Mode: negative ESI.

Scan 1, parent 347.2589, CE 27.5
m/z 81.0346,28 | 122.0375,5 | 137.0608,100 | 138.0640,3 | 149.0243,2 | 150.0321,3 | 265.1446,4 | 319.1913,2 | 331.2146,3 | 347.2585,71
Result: Ion C22H35O3-, likely [M-H]- of C22H36O3; structure open. Confidence 0.98.
Peak formulas, by exact mass: 347.2585 = C22H35O3- (precursor); 137.0608 = C8H9O2-; 81.0346 = C5H5O-

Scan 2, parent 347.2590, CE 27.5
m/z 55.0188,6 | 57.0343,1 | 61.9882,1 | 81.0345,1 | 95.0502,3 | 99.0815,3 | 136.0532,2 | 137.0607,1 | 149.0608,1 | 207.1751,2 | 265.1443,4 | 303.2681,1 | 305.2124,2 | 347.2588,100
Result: Ion C22H35O3-, likely [M-H]- of C22H36O3; structure open. Confidence 0.99.
Peak formulas, by exact mass: 347.2588 = C22H35O3- (precursor); 305.2124 = C19H29O3-; 207.1751 = C14H23O-; 149.0608 = C9H9O2-; 137.0607 = C8H9O2-; 136.0532 = C8H8O2-•; 99.0815 = C6H11O-; 95.0502 = C6H7O-; 81.0345 = C5H5O-; 57.0343 = C3H5O-; 55.0188 = C3H3O-
Possible structures for C22H36O3 [M-H]- (probability): CCCCC(=O)CCCCCCCCCCc1cc(O)c(C)c(O)c1 (in silico) 13%; not listed 87%

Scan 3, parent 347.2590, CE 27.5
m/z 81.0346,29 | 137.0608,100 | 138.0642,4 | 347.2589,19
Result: Ion C22H35O3-, likely [M-H]- of C22H36O3; structure open. Confidence 0.99.
Peak formulas, by exact mass: 347.2589 = C22H35O3- (precursor); 137.0608 = C8H9O2-; 81.0346 = C5H5O-

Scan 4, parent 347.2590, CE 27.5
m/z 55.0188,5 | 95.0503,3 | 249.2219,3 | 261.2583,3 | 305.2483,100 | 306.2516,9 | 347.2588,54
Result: Ion C22H35O3-, likely [M-H]- of C22H36O3; structure open. Confidence 0.99.
Peak formulas, by exact mass: 347.2588 = C22H35O3- (precursor); 305.2483 = C20H33O2-; 55.0188 = C3H3O-

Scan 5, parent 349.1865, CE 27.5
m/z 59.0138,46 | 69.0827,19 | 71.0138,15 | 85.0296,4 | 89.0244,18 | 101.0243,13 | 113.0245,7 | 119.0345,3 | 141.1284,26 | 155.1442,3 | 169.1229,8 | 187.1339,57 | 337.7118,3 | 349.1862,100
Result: The ion is C16H29O8-. Confidence 1.00.
Peak formulas, by exact mass: 349.1862 = C16H29O8- (precursor); 187.1339 = C10H19O3-; 169.1229 = C10H17O2-; 155.1442 = C10H19O-; 141.1284 = C9H17O-; 119.0345 = C4H7O4-; 113.0245 = C5H5O3-; 101.0243 = C4H5O3-; 89.0244 = C3H5O3-; 85.0296 = C4H5O2-; 71.0138 = C3H3O2-; 59.0138 = C2H3O2-

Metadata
Source given for the study: Ardisia japonica
Mass spectrometer: Q Exactive
Title: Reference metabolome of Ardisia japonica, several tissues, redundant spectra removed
